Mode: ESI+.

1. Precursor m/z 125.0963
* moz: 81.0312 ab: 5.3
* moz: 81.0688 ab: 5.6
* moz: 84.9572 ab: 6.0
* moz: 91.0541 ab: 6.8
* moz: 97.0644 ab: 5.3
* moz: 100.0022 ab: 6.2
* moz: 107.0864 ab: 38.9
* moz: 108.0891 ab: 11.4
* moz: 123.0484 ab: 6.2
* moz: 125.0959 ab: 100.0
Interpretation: Ion formula C8H13O+; adduct and structure open. RT 2.7 min.
Annotated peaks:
- m/z 125.0959 C8H13O+ precursor
- m/z 107.0864 C8H11+ loss of H2O
- m/z 97.0644 C6H9O+ loss of C2H4
- m/z 91.0541 C7H7+ loss of CH6O
- m/z 81.0688 C6H9+ loss of C2H4O
Structure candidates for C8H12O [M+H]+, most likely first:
- 2,3-Dimethyl-2-cyclohexen-1-one, CC1=C(C)C(=O)CCC1, p=0.17
- 2-butylfuran, CCCCc1ccco1, p=0.08
- something else, p=0.75

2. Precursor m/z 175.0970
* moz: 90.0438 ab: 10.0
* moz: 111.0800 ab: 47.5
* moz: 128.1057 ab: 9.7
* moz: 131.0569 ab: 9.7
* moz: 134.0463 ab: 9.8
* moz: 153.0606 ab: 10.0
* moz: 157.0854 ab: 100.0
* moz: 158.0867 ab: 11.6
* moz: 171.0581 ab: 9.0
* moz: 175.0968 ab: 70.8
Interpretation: Ion C8H15O4+, likely [M+H]+ of C8H14O4; structure open. RT 2.8 min.
Annotated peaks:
- m/z 175.0968 C8H15O4+ precursor
- m/z 157.0854 C8H13O3+ loss of H2O
- m/z 111.0800 C7H11O+ loss of CH2O2 + H2O

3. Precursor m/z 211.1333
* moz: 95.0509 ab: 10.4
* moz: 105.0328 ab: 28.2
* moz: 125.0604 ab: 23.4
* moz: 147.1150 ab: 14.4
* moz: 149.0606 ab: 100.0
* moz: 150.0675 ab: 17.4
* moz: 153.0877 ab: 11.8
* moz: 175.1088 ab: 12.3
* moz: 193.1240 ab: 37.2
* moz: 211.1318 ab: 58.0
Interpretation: Ion formula C12H19O3+; adduct and structure open. RT 2.9 min.
Annotated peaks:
- m/z 211.1318 C12H19O3+ precursor
- m/z 193.1240 C12H17O2+ loss of H2O
- m/z 149.0606 C9H9O2+ loss of C3H10O
- m/z 125.0604 C7H9O2+ loss of C5H10O
- m/z 105.0328 C7H5O+ loss of C5H14O2

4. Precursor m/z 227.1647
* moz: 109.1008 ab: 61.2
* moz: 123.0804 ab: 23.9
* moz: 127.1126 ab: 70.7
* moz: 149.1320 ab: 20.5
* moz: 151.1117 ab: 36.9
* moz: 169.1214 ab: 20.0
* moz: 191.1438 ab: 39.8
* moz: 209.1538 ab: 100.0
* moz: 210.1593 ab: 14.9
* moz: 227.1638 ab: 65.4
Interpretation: Ion formula C13H23O3+; adduct and structure open. RT 3.0 min.
Annotated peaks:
- m/z 227.1638 C13H23O3+ precursor
- m/z 209.1538 C13H21O2+ loss of H2O
- m/z 191.1438 C13H19O+ loss of 2 H2O
- m/z 169.1214 C10H17O2+ loss of C3H6O
- m/z 151.1117 C10H15O+ loss of C3H8O2
- m/z 149.1320 C11H17+ loss of C2H6O3
- m/z 127.1126 C8H15O+ loss of C5H8O2
- m/z 123.0804 C8H11O+ loss of C5H12O2
- m/z 109.1008 C8H13+ loss of C5H10O3

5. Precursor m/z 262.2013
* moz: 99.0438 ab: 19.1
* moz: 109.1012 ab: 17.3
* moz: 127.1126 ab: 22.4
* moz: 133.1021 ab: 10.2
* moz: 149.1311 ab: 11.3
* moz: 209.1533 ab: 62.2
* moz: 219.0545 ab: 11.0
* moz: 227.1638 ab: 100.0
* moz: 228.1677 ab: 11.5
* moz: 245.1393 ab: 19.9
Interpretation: Ion C13H28NO4+, likely [M+NH4]+ of C13H24O4; structure open. RT 3.0 min.
Annotated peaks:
- m/z 227.1638 C13H23O3+ loss of H2O + NH3
- m/z 209.1533 C13H21O2+ loss of 2 H2O + NH3
- m/z 149.1311 C11H17+ loss of C2H11NO4
- m/z 133.1021 C10H13+ loss of C3H15NO4
- m/z 127.1126 C8H15O+ loss of C5H13NO3
- m/z 109.1012 C8H13+ loss of C5H15NO4
- m/z 99.0438 C5H7O2+ loss of C8H21NO2

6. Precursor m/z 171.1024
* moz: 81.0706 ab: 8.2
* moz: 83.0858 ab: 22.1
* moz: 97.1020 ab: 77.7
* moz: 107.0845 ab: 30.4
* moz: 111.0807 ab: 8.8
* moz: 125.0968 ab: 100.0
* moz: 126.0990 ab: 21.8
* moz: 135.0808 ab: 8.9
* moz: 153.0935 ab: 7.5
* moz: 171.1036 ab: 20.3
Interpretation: Ion formula C9H15O3+; adduct and structure open. RT 3.2 min.
Annotated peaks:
- m/z 171.1036 C9H15O3+ precursor
- m/z 135.0808 C9H11O+ loss of 2 H2O
- m/z 125.0968 C8H13O+ loss of CH2O2
- m/z 111.0807 C7H11O+ loss of C2H4O2
- m/z 107.0845 C8H11+ loss of CH2O2 + H2O
- m/z 97.1020 C7H13+ loss of C2H2O3
- m/z 83.0858 C6H11+ loss of C3H4O3
- m/z 81.0706 C6H9+ loss of C3H6O3

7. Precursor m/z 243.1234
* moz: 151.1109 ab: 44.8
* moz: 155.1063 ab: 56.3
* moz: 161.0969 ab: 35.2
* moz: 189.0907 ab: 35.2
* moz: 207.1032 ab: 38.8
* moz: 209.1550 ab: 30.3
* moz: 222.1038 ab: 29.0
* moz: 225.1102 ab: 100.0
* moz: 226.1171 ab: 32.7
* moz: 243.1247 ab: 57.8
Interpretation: Ion formula probably C12H19O5+. RT 3.6 min.
Annotated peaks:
- m/z 243.1247 C12H19O5+ precursor
- m/z 225.1102 C12H17O4+ loss of H2O
- m/z 207.1032 C12H15O3+ loss of 2 H2O
- m/z 189.0907 C12H13O2+ loss of 3 H2O
- m/z 161.0969 C11H13O+ loss of CH6O4
- m/z 155.1063 C9H15O2+ loss of C3H4O3
- m/z 151.1109 C10H15O+ loss of C2H4O4

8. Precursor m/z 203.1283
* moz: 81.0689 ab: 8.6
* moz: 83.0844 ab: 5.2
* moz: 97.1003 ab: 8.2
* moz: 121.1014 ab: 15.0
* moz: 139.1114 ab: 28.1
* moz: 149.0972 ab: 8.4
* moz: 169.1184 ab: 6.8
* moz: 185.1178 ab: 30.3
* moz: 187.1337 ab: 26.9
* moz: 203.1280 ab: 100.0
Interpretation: Level 4: C10H19O4+. RT 3.6 min.
Annotated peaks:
- m/z 203.1280 C10H19O4+ precursor
- m/z 185.1178 C10H17O3+ loss of H2O
- m/z 149.0972 C10H13O+ loss of 3 H2O
- m/z 139.1114 C9H15O+ loss of CH2O2 + H2O
- m/z 121.1014 C9H13+ loss of CH6O4
- m/z 97.1003 C7H13+ loss of C3H6O4
- m/z 83.0844 C6H11+ loss of C4H8O4
- m/z 81.0689 C6H9+ loss of C4H10O4

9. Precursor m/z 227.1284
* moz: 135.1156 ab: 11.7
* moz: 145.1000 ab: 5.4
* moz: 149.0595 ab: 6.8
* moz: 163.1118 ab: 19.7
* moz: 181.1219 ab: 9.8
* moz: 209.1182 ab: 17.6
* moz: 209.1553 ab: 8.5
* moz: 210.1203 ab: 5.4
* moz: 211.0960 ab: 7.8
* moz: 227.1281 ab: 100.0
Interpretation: Ion formula C12H19O4+; adduct and structure open. RT 3.8 min.
Annotated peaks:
- m/z 227.1281 C12H19O4+ precursor
- m/z 211.0960 C11H15O4+ loss of CH4
- m/z 209.1182 C12H17O3+ loss of H2O
- m/z 181.1219 C11H17O2+ loss of CH2O2
- m/z 163.1118 C11H15O+ loss of CH2O2 + H2O
- m/z 149.0595 C9H9O2+ loss of C3H10O2
- m/z 145.1000 C11H13+ loss of CH6O4
- m/z 135.1156 C10H15+ loss of C2H4O4

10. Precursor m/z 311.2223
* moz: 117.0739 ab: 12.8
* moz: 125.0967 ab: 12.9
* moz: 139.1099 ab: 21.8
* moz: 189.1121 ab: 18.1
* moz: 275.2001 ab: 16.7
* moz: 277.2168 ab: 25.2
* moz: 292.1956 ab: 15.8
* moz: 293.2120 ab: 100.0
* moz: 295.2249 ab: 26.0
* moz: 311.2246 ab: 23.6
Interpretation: Ion formula C18H31O4+; adduct and structure open. RT 4.5 min.
Annotated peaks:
- m/z 311.2246 C18H31O4+ precursor
- m/z 293.2120 C18H29O3+ loss of H2O
- m/z 275.2001 C18H27O2+ loss of 2 H2O
- m/z 189.1121 C9H17O4+ loss of C9H14
- m/z 125.0967 C8H13O+ loss of C10H18O3

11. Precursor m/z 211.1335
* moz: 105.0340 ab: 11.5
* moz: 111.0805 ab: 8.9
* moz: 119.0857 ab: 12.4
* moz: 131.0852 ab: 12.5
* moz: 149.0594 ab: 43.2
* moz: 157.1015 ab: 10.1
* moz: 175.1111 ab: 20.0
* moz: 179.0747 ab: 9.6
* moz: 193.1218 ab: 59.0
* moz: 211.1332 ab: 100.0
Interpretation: Ion formula C12H19O3+; adduct and structure open. RT 4.5 min.
Annotated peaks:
- m/z 211.1332 C12H19O3+ precursor
- m/z 193.1218 C12H17O2+ loss of H2O
- m/z 175.1111 C12H15O+ loss of 2 H2O
- m/z 157.1015 C12H13+ loss of 3 H2O
- m/z 149.0594 C9H9O2+ loss of C3H10O
- m/z 131.0852 C10H11+ loss of C2H8O3
- m/z 119.0857 C9H11+ loss of C3H8O3
- m/z 111.0805 C7H11O+ loss of C5H8O2
- m/z 105.0340 C7H5O+ loss of C5H14O2

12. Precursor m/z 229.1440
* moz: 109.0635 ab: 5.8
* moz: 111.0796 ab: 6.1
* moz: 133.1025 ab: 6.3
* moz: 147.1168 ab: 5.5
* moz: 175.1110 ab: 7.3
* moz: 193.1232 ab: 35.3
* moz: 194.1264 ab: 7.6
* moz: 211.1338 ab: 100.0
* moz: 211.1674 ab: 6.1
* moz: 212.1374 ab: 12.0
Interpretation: Ion C12H21O4+, likely [M+H]+ of C12H20O4; structure open. RT 4.5 min.
Annotated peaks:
- m/z 211.1338 C12H19O3+ loss of H2O
- m/z 193.1232 C12H17O2+ loss of 2 H2O
- m/z 175.1110 C12H15O+ loss of 3 H2O
- m/z 147.1168 C11H15+ loss of CH6O4
- m/z 133.1025 C10H13+ loss of C2H8O4
- m/z 111.0796 C7H11O+ loss of C5H10O3
- m/z 109.0635 C7H9O+ loss of C5H12O3

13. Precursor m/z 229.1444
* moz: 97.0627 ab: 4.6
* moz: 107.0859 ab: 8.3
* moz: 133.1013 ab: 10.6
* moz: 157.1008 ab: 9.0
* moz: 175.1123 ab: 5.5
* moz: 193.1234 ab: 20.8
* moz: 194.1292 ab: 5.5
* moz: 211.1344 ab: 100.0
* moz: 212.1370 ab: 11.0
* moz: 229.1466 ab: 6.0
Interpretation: Ion C12H21O4+, likely [M+H]+ of C12H20O4; structure open. RT 4.6 min.
Annotated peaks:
- m/z 211.1344 C12H19O3+ loss of H2O
- m/z 193.1234 C12H17O2+ loss of 2 H2O
- m/z 175.1123 C12H15O+ loss of 3 H2O
- m/z 157.1008 C12H13+ loss of H8O4
- m/z 133.1013 C10H13+ loss of C2H8O4
- m/z 107.0859 C8H11+ loss of C4H10O4

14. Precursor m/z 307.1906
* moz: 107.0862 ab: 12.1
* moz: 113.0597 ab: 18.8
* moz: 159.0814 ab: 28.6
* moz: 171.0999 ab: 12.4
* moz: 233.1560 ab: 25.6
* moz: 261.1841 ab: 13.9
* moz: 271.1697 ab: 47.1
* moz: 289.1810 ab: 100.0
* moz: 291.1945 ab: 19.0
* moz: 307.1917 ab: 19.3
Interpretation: Ion formula probably C18H27O4+. RT 4.9 min.
Annotated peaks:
- m/z 307.1917 C18H27O4+ precursor
- m/z 289.1810 C18H25O3+ loss of H2O
- m/z 271.1697 C18H23O2+ loss of 2 H2O
- m/z 261.1841 C17H25O2+ loss of CH2O2
- m/z 233.1560 C15H21O2+ loss of C3H6O2
- m/z 159.0814 C11H11O+ loss of C7H16O3
- m/z 113.0597 C6H9O2+ loss of C12H18O2
- m/z 107.0862 C8H11+

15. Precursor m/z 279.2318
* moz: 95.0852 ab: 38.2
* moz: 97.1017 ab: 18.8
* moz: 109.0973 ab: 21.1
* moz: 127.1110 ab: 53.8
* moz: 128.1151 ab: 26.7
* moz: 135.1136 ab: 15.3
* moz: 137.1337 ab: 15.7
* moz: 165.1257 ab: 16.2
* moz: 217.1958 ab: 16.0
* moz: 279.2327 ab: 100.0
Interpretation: Ion formula C18H31O2+; adduct and structure open. RT 5.1 min.
Annotated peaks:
- m/z 279.2327 C18H31O2+ precursor
- m/z 217.1958 C16H25+ loss of C2H6O2
- m/z 137.1337 C10H17+ loss of C8H14O2
- m/z 127.1110 C8H15O+ loss of C10H16O
- m/z 97.1017 C7H13+ loss of C11H18O2
- m/z 95.0852 C7H11+ loss of C11H20O2

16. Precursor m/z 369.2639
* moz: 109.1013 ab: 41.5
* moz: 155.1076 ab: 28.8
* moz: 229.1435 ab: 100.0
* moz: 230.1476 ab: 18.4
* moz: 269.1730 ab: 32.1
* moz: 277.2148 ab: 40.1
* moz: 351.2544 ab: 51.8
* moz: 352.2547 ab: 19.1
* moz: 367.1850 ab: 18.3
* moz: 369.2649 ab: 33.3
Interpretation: Ion formula probably C21H37O5+. RT 5.1 min.
Annotated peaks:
- m/z 369.2649 C21H37O5+ precursor
- m/z 351.2544 C21H35O4+ loss of H2O
- m/z 277.2148 C18H29O2+ loss of C3H8O3
- m/z 269.1730 C15H25O4+ loss of C6H12O
- m/z 229.1435 C12H21O4+ loss of C9H16O
- m/z 155.1076 C9H15O2+
- m/z 109.1013 C8H13+

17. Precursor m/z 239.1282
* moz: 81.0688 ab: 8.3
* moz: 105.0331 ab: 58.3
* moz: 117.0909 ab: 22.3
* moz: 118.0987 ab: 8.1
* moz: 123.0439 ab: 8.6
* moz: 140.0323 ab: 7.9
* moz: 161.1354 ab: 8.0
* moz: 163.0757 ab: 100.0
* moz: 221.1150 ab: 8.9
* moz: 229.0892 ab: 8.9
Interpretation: Ion C13H19O4+, likely [M+H]+ of C13H18O4; structure open. Likely class: Benzene and substituted derivatives. RT 5.2 min.
Annotated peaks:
- m/z 163.0757 C10H11O2+ loss of C3H8O2
- m/z 123.0439 C7H7O2+ loss of C6H12O2
- m/z 117.0909 C6H13O2+ loss of C7H6O2
- m/z 105.0331 C7H5O+ loss of C6H14O3
- m/z 81.0688 C6H9+ loss of C7H10O4
Structure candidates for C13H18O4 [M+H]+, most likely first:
- 1-(2-hydroxypropoxy)propan-2-yl benzoate, CC(O)COCC(C)OC(=O)c1ccccc1, p=0.38
- 1-(1-hydroxypropan-2-yloxy)propan-2-yl benzoate, CC(CO)OCC(C)OC(=O)c1ccccc1, p=0.07
- something else, p=0.55

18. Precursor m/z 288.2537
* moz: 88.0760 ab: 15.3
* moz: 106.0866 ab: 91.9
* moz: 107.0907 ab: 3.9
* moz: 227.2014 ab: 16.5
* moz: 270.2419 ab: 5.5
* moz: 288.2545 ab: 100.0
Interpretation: [M+H]+ of C16H33NO3: Lauryl diethanolamide, CCCCCCCCCCCC(=O)N(CCO)CCO, or an isomer much like it. Likely class: Fatty Acyls. RT 5.3 min.
Annotated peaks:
- m/z 288.2545 C16H34NO3+ precursor
- m/z 270.2419 C16H32NO2+ loss of H2O
- m/z 227.2014 C14H27O2+ loss of C2H7NO
- m/z 106.0866 C4H12NO2+ loss of C12H22O
- m/z 88.0760 C4H10NO+
Structure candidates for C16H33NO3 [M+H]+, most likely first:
- Lauryl diethanolamide, CCCCCCCCCCCC(=O)N(CCO)CCO, p=0.16
- something else, p=0.84

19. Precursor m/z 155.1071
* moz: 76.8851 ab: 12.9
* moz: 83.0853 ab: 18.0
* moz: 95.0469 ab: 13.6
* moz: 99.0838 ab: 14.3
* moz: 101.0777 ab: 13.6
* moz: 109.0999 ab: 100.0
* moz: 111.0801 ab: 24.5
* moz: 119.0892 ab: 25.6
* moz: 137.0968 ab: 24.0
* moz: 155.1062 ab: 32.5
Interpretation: Ion formula C9H15O2+; adduct and structure open. RT 5.5 min.
Annotated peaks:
- m/z 155.1062 C9H15O2+ precursor
- m/z 137.0968 C9H13O+ loss of H2O
- m/z 111.0801 C7H11O+ loss of C2H4O
- m/z 109.0999 C8H13+ loss of CH2O2
- m/z 83.0853 C6H11+ loss of C3H4O2

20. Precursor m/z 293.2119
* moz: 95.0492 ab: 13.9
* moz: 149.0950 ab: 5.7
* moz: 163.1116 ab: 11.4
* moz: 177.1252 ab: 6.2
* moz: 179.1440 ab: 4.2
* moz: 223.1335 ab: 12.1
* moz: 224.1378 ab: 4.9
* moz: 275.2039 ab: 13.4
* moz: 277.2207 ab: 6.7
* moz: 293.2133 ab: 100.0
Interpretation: Ion formula C18H29O3+; adduct and structure open. RT 5.7 min.
Annotated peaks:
- m/z 293.2133 C18H29O3+ precursor
- m/z 223.1335 C13H19O3+ loss of C5H10
- m/z 179.1440 C12H19O+ loss of C6H10O2
- m/z 163.1116 C11H15O+ loss of C7H14O2
- m/z 149.0950 C10H13O+ loss of C8H16O2
- m/z 95.0492 C6H7O+ loss of C12H22O2

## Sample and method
Organism or sample type: Homo sapiens
Instrument: maXis (Bruker Daltonics maXis series)
Preparation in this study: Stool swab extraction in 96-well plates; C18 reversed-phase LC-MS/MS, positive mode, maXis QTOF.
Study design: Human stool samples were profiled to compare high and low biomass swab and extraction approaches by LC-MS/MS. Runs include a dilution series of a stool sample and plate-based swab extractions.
Material: human stool
Title: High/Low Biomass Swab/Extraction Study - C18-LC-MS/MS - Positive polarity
